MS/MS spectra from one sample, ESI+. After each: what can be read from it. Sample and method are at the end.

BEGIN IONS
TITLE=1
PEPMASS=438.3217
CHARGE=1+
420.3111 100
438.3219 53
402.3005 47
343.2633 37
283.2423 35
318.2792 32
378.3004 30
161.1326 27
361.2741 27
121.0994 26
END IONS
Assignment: Ion formula C25H44NO5+; adduct and structure open. Estimated probability 0.99. RT = 10.8 min.
Peak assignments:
  438.3219 = C25H44NO5+ (precursor)
  420.3111 = C25H42NO4+
  402.3005 = C25H40NO3+
  378.3004 = C23H40NO3+
  361.2741 = C23H37O3+
  343.2633 = C23H35O2+
  318.2792 = C21H36NO+
  161.1326 = C12H17+

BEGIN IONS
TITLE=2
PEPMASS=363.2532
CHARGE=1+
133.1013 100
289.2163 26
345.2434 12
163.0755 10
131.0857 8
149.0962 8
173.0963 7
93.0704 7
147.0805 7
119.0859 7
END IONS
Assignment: Ion formula C22H35O4+; adduct and structure open. Estimated probability 1.00. RT = 10.8 min.
Peak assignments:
  345.2434 = C22H33O3+
  289.2163 = C19H29O2+
  173.0963 = C12H13O+
  163.0755 = C10H11O2+
  149.0962 = C10H13O+
  147.0805 = C10H11O+
  131.0857 = C10H11+
  119.0859 = C9H11+
  93.0704 = C7H9+

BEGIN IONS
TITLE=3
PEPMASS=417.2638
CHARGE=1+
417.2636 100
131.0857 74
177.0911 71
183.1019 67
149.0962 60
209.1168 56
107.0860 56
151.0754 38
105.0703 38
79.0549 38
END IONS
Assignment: Ion formula C25H37O5+; adduct and structure open. Estimated probability 1.00. RT = 10.8 min.
Peak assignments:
  417.2636 = C25H37O5+ (precursor)
  209.1168 = C12H17O3+
  183.1019 = C10H15O3+
  177.0911 = C11H13O2+
  151.0754 = C9H11O2+
  149.0962 = C10H13O+
  131.0857 = C10H11+
  107.0860 = C8H11+
  105.0703 = C8H9+
  79.0549 = C6H7+

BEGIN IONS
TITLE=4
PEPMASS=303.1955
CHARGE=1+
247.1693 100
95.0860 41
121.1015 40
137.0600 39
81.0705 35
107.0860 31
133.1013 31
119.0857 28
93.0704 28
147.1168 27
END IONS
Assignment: Ion formula C19H27O3+; adduct and structure open. Estimated probability 1.00. RT = 10.8 min.
Possible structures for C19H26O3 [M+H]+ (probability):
  2-methoxy-17beta-estradiol, COc1cc2c(cc1O)CCC1C2CCC2(C)C(O)CCC12, p=0.12
  not listed, p=0.88
Peak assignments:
  247.1693 = C16H23O2+
  147.1168 = C11H15+
  137.0600 = C8H9O2+
  119.0857 = C9H11+
  107.0860 = C8H11+
  95.0860 = C7H11+
  93.0704 = C7H9+
  81.0705 = C6H9+

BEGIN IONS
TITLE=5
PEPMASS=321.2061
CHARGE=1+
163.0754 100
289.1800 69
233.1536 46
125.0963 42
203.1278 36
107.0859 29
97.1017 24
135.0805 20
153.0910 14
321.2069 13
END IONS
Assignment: Likely formula C19H28O4 ([M+H]+, ion C19H29O4+). Estimated probability 0.98. RT = 10.8 min.
Peak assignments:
  321.2069 = C19H29O4+ (precursor)
  289.1800 = C18H25O3+
  233.1536 = C15H21O2+
  203.1278 = C10H19O4+
  163.0754 = C10H11O2+
  153.0910 = C9H13O2+
  135.0805 = C9H11O+
  125.0963 = C8H13O+
  107.0859 = C8H11+
  97.1017 = C7H13+

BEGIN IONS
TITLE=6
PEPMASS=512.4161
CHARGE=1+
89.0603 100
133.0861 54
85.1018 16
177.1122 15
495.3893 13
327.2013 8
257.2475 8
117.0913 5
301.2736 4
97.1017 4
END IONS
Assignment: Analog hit: Polidocanol | CCCCCCCCCCCCOCCOCCOCCOCCOCCOCCOCCOCCOCCO | [M+NH4]+ | delta -88.0524 | -C4H8O2. Formula C26H54O8, [M+NH4]+. The formula is firmer than the structure. RT = 10.8 min.
Peak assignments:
  495.3893 = C26H55O8+
  327.2013 = C14H31O8+
  257.2475 = C16H33O2+
  177.1122 = C8H17O4+
  117.0913 = C6H13O2+
  97.1017 = C7H13+
  89.0603 = C4H9O2+
  85.1018 = C6H13+

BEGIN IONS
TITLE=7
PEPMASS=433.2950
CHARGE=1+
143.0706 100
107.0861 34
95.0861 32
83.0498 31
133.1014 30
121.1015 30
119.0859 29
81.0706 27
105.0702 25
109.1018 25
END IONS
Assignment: Ion formula C26H41O5+; adduct and structure open. Estimated probability 1.00. RT = 10.9 min.
Peak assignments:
  143.0706 = C7H11O3+
  119.0859 = C9H11+
  109.1018 = C8H13+
  107.0861 = C8H11+
  105.0702 = C8H9+
  95.0861 = C7H11+
  83.0498 = C5H7O+
  81.0706 = C6H9+

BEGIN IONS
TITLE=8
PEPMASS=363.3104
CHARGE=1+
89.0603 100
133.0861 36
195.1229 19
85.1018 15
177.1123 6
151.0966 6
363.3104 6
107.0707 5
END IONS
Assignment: Ion formula C20H43O5+; adduct and structure open. Estimated probability 1.00. RT = 10.9 min.
Peak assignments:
  363.3104 = C20H43O5+ (precursor)
  195.1229 = C8H19O5+
  151.0966 = C6H15O4+
  107.0707 = C4H11O3+
  85.1018 = C6H13+

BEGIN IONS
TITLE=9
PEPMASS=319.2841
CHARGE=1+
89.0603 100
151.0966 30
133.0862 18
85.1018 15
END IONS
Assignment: Neutral formula C18H38O4 ([M+H]+); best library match Triethylene Glycol Monododecyl Ether, SMILES CCCCCCCCCCCCOCCOCCOCCO. Chain, branch and double-bond positions are not determined. RT = 10.9 min.
Peak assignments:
  151.0966 = C6H15O4+
  85.1018 = C6H13+

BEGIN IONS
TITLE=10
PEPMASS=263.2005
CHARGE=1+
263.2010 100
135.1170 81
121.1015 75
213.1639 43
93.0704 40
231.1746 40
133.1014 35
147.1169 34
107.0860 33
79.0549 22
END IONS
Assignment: Ion formula C17H27O2+; adduct and structure open. Estimated probability 1.00. RT = 10.9 min.
Peak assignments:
  263.2010 = C17H27O2+ (precursor)
  231.1746 = C16H23O+
  213.1639 = C16H21+
  147.1169 = C11H15+
  135.1170 = C10H15+
  107.0860 = C8H11+
  93.0704 = C7H9+
  79.0549 = C6H7+

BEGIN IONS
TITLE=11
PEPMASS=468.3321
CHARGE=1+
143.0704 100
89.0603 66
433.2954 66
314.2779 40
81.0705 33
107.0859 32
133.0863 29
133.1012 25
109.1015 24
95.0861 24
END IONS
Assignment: Likely formula C26H42O6 ([M+NH4]+, ion C26H46NO6+). Estimated probability 0.95. RT = 10.9 min.
Peak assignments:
  433.2954 = C26H41O5+
  143.0704 = C7H11O3+
  109.1015 = C8H13+
  107.0859 = C8H11+
  95.0861 = C7H11+
  81.0705 = C6H9+

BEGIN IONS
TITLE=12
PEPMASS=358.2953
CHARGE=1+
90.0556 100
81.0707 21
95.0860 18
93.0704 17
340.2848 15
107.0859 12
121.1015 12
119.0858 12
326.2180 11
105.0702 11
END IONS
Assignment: Ion formula probably C20H40NO4+. Estimated probability 0.80. RT = 10.9 min.
Peak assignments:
  340.2848 = C20H38NO3+
  119.0858 = C9H11+
  107.0859 = C8H11+
  105.0702 = C8H9+
  95.0860 = C7H11+
  93.0704 = C7H9+
  90.0556 = C3H8NO2+
  81.0707 = C6H9+

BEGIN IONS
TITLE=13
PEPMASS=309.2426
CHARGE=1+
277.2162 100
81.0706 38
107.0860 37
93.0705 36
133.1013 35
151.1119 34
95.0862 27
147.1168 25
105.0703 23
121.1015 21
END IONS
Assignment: Ion formula C19H33O3+; adduct and structure open. Class: Fatty Acyls. Estimated probability 1.00. RT = 11.0 min.
Peak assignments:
  277.2162 = C18H29O2+
  151.1119 = C10H15O+
  147.1168 = C11H15+
  107.0860 = C8H11+
  105.0703 = C8H9+
  95.0862 = C7H11+
  93.0705 = C7H9+
  81.0706 = C6H9+

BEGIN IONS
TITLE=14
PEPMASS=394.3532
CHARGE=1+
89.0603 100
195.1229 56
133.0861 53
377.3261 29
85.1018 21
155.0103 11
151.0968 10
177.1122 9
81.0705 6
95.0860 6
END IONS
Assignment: Likely formula C21H44O5 ([M+NH4]+, ion C21H48NO5+). Class: Organooxygen compounds. Estimated probability 0.92. RT = 11.0 min.
Possible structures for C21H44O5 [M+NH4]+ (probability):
  2-[2-[2-(2-tridecoxyethoxy)ethoxy]ethoxy]ethanol, CCCCCCCCCCCCCOCCOCCOCCOCCO, p=0.13
  2-[2-[2-(2-tridecan-7-yloxyethoxy)ethoxy]ethoxy]ethanol, CCCCCCC(CCCCCC)OCCOCCOCCOCCO, p=0.06
  CCCCCCCCCCCC(C)OCCOCCOCCOCCO (in silico), p=0.04
  not listed, p=0.77
Peak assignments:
  377.3261 = C21H45O5+
  195.1229 = C8H19O5+
  151.0968 = C6H15O4+
  95.0860 = C7H11+
  85.1018 = C6H13+
  81.0705 = C6H9+

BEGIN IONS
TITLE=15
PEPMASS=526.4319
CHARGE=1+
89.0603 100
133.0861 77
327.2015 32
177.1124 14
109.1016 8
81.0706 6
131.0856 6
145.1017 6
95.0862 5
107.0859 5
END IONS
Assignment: Likely formula C27H56O8 ([M+NH4]+, ion C27H60NO8+). Estimated probability 0.94. RT = 11.0 min.
Possible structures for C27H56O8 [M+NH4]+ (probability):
  CCCCCCCCCCCCCOCCOCCOCCOCCOCCOCCOCCO, p=0.19
  CCCCCCCCCCCC(C)OCCOCCOCCOCCOCCOCCOCCO (in silico), p=0.10
  not listed, p=0.71
Peak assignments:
  327.2015 = C14H31O8+
  131.0856 = C10H11+
  109.1016 = C8H13+
  107.0859 = C8H11+
  95.0862 = C7H11+
  81.0706 = C6H9+

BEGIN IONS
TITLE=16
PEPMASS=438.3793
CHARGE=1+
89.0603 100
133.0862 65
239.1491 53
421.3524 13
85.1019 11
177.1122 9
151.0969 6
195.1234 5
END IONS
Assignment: Likely formula C23H48O6 ([M+NH4]+, ion C23H52NO6+). Estimated probability 0.98. RT = 11.0 min.
Possible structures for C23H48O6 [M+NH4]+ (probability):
  2-[2-[2-[2-(2-tridecoxyethoxy)ethoxy]ethoxy]ethoxy]ethanol, CCCCCCCCCCCCCOCCOCCOCCOCCOCCO, p=0.30
  not listed, p=0.70
Peak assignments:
  421.3524 = C23H49O6+
  239.1491 = C10H23O6+
  195.1234 = C8H19O5+
  151.0969 = C6H15O4+
  85.1019 = C6H13+

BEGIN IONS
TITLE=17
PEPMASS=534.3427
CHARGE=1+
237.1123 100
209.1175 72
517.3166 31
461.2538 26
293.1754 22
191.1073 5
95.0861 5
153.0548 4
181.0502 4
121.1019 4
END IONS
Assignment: Likely formula C30H44O7 ([M+NH4]+, ion C30H48NO7+). Estimated probability 0.91. RT = 11.0 min.
Peak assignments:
  517.3166 = C30H45O7+
  461.2538 = C26H37O7+
  293.1754 = C17H25O4+
  237.1123 = C13H17O4+
  209.1175 = C12H17O3+
  191.1073 = C12H15O2+
  181.0502 = C9H9O4+
  153.0548 = C8H9O3+
  95.0861 = C7H11+

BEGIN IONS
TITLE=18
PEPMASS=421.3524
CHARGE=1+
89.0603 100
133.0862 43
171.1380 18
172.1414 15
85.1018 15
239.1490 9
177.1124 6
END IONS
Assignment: Level 3: related to the [M+H]+ ion of Laureth-5, CCCCCCCCCCCCOCCOCCOCCOCCOCCO, with +CH2 (+14.0157 Da). Likely C23H48O6, observed as [M+H]+. The link is tentative. RT = 11.1 min.
Peak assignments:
  239.1490 = C10H23O6+
  85.1018 = C6H13+

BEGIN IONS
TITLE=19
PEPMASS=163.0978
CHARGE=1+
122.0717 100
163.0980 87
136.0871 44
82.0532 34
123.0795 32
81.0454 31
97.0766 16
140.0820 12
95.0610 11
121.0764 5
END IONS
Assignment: Ion formula C8H11N4+; adduct and structure open. Estimated probability 1.00. RT = 11.2 min.
Peak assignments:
  163.0980 = C8H11N4+ (precursor)
  136.0871 = C7H10N3+
  123.0795 = C6H9N3+•
  122.0717 = C6H8N3+
  121.0764 = C7H9N2+
  97.0766 = C5H9N2+
  95.0610 = C5H7N2+
  81.0454 = C4H5N2+

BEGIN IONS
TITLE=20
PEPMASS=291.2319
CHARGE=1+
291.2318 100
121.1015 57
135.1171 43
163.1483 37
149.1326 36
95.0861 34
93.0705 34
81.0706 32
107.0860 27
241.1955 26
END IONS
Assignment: Ion formula C19H31O2+; adduct and structure open. Estimated probability 1.00. RT = 11.2 min.
Peak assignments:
  291.2318 = C19H31O2+ (precursor)
  241.1955 = C18H25+
  163.1483 = C12H19+
  149.1326 = C11H17+
  135.1171 = C10H15+
  107.0860 = C8H11+
  95.0861 = C7H11+
  93.0705 = C7H9+
  81.0706 = C6H9+

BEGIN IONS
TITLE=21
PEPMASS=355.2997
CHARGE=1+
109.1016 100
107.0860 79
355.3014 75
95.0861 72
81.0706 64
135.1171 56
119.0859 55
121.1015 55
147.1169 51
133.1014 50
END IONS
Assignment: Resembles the [M+H-H2O]+ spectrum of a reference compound (CC(C=O)=CCCC(C)C1CCC(C)C12CC=C(C)C(O)C2, m/z 287.2369); the precursor differs by +C5H8. That gives C25H39O+. The link is tentative. RT = 11.2 min.
Peak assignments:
  355.3014 = C25H39O+ (precursor)
  147.1169 = C11H15+
  135.1171 = C10H15+
  119.0859 = C9H11+
  109.1016 = C8H13+
  107.0860 = C8H11+
  95.0861 = C7H11+
  81.0706 = C6H9+

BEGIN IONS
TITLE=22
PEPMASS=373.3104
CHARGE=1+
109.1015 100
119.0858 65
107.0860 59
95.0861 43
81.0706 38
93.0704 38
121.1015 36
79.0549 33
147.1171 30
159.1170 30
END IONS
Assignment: Ion formula C25H41O2+; adduct and structure open. Estimated probability 1.00. RT = 11.2 min.
Peak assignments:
  159.1170 = C12H15+
  147.1171 = C11H15+
  119.0858 = C9H11+
  109.1015 = C8H13+
  107.0860 = C8H11+
  95.0861 = C7H11+
  93.0704 = C7H9+
  81.0706 = C6H9+
  79.0549 = C6H7+

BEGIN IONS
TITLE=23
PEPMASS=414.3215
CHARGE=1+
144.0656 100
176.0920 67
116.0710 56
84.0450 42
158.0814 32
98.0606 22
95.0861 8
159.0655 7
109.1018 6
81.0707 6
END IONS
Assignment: Likely formula C23H43NO5 ([M+H]+, ion C23H44NO5+). Estimated probability 0.99. RT = 11.2 min.
Possible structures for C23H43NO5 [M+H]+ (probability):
  dimethyl 2-(hexadecanoylamino)pentanedioate, CCCCCCCCCCCCCCCC(=O)NC(CCC(=O)OC)C(=O)OC, p=0.30
  not listed, p=0.70
Peak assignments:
  176.0920 = C7H14NO4+
  159.0655 = C7H11O4+
  158.0814 = C7H12NO3+
  144.0656 = C6H10NO3+
  116.0710 = C5H10NO2+
  109.1018 = C8H13+
  98.0606 = C5H8NO+
  95.0861 = C7H11+
  84.0450 = C4H6NO+
  81.0707 = C6H9+

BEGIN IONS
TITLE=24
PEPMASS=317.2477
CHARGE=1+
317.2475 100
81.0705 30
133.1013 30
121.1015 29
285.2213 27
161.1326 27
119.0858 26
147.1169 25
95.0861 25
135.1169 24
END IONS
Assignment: Ion formula C21H33O2+; adduct and structure open. Estimated probability 1.00. RT = 11.3 min.
Peak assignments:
  317.2475 = C21H33O2+ (precursor)
  285.2213 = C20H29O+
  161.1326 = C12H17+
  147.1169 = C11H15+
  135.1169 = C10H15+
  119.0858 = C9H11+
  95.0861 = C7H11+
  81.0705 = C6H9+

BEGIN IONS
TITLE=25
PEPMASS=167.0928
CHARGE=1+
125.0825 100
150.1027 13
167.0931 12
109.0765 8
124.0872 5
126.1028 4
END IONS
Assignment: Likely formula C7H10N4O ([M+H]+, ion C7H11N4O+). Estimated probability 0.94. RT = 11.4 min.
Possible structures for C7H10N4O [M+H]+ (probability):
  CC(=O)Nc1nc(C)nc(C)n1 (in silico), p=0.06
  CC(=O)Nc1nnc(C)c(C)n1 (in silico), p=0.05
  N-[6-(methylamino)pyrimidin-4-yl]acetamide, CNc1cc(NC(C)=O)ncn1, p=0.04
  not listed, p=0.85
Peak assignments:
  167.0931 = C7H11N4O+ (precursor)
  125.0825 = C5H9N4+
  124.0872 = C6H10N3+
  109.0765 = C6H9N2+

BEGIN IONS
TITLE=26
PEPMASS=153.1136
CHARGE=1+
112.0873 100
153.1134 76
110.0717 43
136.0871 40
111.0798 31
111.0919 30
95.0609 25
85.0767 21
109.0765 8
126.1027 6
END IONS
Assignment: Ion formula C7H13N4+; adduct and structure open. Estimated probability 1.00. RT = 11.4 min.
Peak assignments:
  153.1134 = C7H13N4+ (precursor)
  136.0871 = C7H10N3+
  126.1027 = C6H12N3+
  112.0873 = C5H10N3+
  111.0919 = C6H11N2+
  110.0717 = C5H8N3+
  109.0765 = C6H9N2+
  95.0609 = C5H7N2+
  85.0767 = C4H9N2+

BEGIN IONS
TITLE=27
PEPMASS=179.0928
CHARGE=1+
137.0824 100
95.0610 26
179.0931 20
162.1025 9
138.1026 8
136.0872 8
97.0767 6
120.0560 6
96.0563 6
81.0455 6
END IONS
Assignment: Ion formula C8H11N4O+; adduct and structure open. Estimated probability 0.96. RT = 11.4 min.
Peak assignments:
  179.0931 = C8H11N4O+ (precursor)
  137.0824 = C6H9N4+
  136.0872 = C7H10N3+
  120.0560 = C6H6N3+
  97.0767 = C5H9N2+
  96.0563 = C4H6N3+
  95.0610 = C5H7N2+
  81.0455 = C4H5N2+

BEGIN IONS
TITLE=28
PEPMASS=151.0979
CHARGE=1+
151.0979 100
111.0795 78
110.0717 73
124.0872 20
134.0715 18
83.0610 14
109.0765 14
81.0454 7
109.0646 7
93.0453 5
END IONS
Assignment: Ion formula C7H11N4+; adduct and structure open. Estimated probability 0.99. RT = 11.4 min.
Peak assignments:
  151.0979 = C7H11N4+ (precursor)
  134.0715 = C7H8N3+
  124.0872 = C6H10N3+
  110.0717 = C5H8N3+
  109.0765 = C6H9N2+
  93.0453 = C5H5N2+
  83.0610 = C4H7N2+
  81.0454 = C4H5N2+

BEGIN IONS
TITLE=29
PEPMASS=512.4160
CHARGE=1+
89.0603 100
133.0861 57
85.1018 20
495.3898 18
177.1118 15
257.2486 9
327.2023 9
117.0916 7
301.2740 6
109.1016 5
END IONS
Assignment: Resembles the [M+NH4]+ spectrum of Polidocanol (CCCCCCCCCCCCOCCOCCOCCOCCOCCOCCOCCOCCOCCO, m/z 600.4681); the precursor differs by -C4H8O2. That gives C26H54O8 ([M+NH4]+). The scaffold is a hypothesis. RT = 11.4 min.
Peak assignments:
  495.3898 = C26H55O8+
  327.2023 = C14H31O8+
  257.2486 = C16H33O2+
  177.1118 = C8H17O4+
  117.0916 = C6H13O2+
  89.0603 = C4H9O2+
  85.1018 = C6H13+

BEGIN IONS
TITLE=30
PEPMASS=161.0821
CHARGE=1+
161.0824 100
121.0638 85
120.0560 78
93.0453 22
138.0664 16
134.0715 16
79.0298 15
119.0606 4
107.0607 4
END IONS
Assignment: Ion formula C8H9N4+; adduct and structure open. Estimated probability 1.00. RT = 11.5 min.
Peak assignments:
  161.0824 = C8H9N4+ (precursor)
  134.0715 = C7H8N3+
  121.0638 = C6H7N3+•
  120.0560 = C6H6N3+
  119.0606 = C7H7N2+
  107.0607 = C6H7N2+
  93.0453 = C5H5N2+
  79.0298 = C4H3N2+

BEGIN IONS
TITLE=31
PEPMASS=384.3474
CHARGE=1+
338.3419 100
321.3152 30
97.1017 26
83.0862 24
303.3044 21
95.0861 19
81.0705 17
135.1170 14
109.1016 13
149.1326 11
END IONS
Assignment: Likely formula C23H45NO3 ([M+H]+, ion C23H46NO3+). Estimated probability 0.98. RT = 11.5 min.
Possible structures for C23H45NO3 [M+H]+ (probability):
  23-amino-23-oxotricosanoic acid, NC(=O)CCCCCCCCCCCCCCCCCCCCCC(=O)O, p=0.14
  not listed, p=0.86
Peak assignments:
  338.3419 = C22H44NO+
  321.3152 = C22H41O+
  303.3044 = C22H39+
  149.1326 = C11H17+
  135.1170 = C10H15+
  109.1016 = C8H13+
  97.1017 = C7H13+
  95.0861 = C7H11+
  83.0862 = C6H11+
  81.0705 = C6H9+

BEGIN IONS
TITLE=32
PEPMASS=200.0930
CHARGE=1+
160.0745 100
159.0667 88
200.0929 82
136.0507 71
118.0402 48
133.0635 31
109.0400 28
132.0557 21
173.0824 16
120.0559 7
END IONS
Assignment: Ion formula C10H10N5+; adduct and structure open. Estimated probability 0.93. RT = 11.5 min.
Peak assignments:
  200.0929 = C10H10N5+ (precursor)
  173.0824 = C9H9N4+
  160.0745 = C8H8N4+•
  159.0667 = C8H7N4+
  133.0635 = C7H7N3+•
  132.0557 = C7H6N3+
  120.0559 = C6H6N3+
  118.0402 = C6H4N3+

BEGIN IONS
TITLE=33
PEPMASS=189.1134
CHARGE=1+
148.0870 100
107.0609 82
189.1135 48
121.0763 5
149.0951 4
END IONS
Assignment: Ion formula C10H13N4+; adduct and structure open. Estimated probability 0.99. RT = 11.5 min.
Peak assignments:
  189.1135 = C10H13N4+ (precursor)
  148.0870 = C8H10N3+
  121.0763 = C7H9N2+
  107.0609 = C6H7N2+

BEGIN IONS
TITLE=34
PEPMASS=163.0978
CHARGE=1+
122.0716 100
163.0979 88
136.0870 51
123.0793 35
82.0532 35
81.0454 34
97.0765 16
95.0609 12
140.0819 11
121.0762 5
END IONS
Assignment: Ion formula C8H11N4+; adduct and structure open. Estimated probability 1.00. RT = 11.5 min.
Peak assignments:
  163.0979 = C8H11N4+ (precursor)
  136.0870 = C7H10N3+
  123.0793 = C6H9N3+•
  122.0716 = C6H8N3+
  121.0762 = C7H9N2+
  97.0765 = C5H9N2+
  95.0609 = C5H7N2+
  81.0454 = C4H5N2+

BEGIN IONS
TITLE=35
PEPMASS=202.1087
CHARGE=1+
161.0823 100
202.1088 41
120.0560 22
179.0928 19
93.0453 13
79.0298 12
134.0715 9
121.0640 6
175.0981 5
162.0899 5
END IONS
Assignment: Ion formula C10H12N5+; adduct and structure open. Estimated probability 0.99. RT = 11.5 min.
Peak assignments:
  202.1088 = C10H12N5+ (precursor)
  175.0981 = C9H11N4+
  161.0823 = C8H9N4+
  134.0715 = C7H8N3+
  120.0560 = C6H6N3+
  93.0453 = C5H5N2+
  79.0298 = C4H3N2+

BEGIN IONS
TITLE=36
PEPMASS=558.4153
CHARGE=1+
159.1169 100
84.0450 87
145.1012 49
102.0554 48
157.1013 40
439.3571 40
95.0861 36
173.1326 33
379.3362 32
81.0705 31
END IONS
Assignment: Ion formula C34H56NO5+; adduct and structure open. Estimated probability 0.96. RT = 11.5 min.
Peak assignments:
  439.3571 = C30H47O2+
  379.3362 = C28H43+
  173.1326 = C13H17+
  159.1169 = C12H15+
  157.1013 = C12H13+
  102.0554 = C4H8NO2+
  95.0861 = C7H11+
  84.0450 = C4H6NO+
  81.0705 = C6H9+

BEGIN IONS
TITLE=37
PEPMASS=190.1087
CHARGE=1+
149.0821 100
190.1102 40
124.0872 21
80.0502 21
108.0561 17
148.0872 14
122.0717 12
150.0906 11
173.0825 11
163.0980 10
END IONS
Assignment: Ion formula C9H12N5+; adduct and structure open. Estimated probability 0.99. RT = 11.6 min.
Peak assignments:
  190.1102 = C9H12N5+ (precursor)
  173.0825 = C9H9N4+
  163.0980 = C8H11N4+
  150.0906 = C7H10N4+•
  149.0821 = C7H9N4+
  148.0872 = C8H10N3+
  124.0872 = C6H10N3+
  122.0717 = C6H8N3+
  108.0561 = C5H6N3+
  80.0502 = C5H6N+

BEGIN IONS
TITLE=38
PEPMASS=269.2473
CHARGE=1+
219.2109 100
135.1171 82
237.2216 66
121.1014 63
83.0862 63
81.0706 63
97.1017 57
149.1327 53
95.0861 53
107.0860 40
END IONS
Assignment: Ion formula C17H33O2+; adduct and structure open. Estimated probability 1.00. RT = 11.6 min.
Possible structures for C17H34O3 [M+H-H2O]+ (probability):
  methyl 7-hydroxyhexadecanoate, CCCCCCCCCC(O)CCCCCC(=O)OC, p=0.07
  methyl 10-hydroxyhexadecanoate, CCCCCCC(O)CCCCCCCCC(=O)OC, p=0.07
  methyl 8-hydroxyhexadecanoate, CCCCCCCCC(O)CCCCCCC(=O)OC, p=0.06
  methyl 6-hydroxyhexadecanoate, CCCCCCCCCCC(O)CCCCC(=O)OC, p=0.05
  methyl 9-hydroxyhexadecanoate, CCCCCCCC(O)CCCCCCCC(=O)OC, p=0.03
  not listed, p=0.72
Peak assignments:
  237.2216 = C16H29O+
  219.2109 = C16H27+
  135.1171 = C10H15+
  107.0860 = C8H11+
  97.1017 = C7H13+
  95.0861 = C7H11+
  83.0862 = C6H11+
  81.0706 = C6H9+

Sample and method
Source given for the study: environmental samples
Instrument: Q Exactive
Preparation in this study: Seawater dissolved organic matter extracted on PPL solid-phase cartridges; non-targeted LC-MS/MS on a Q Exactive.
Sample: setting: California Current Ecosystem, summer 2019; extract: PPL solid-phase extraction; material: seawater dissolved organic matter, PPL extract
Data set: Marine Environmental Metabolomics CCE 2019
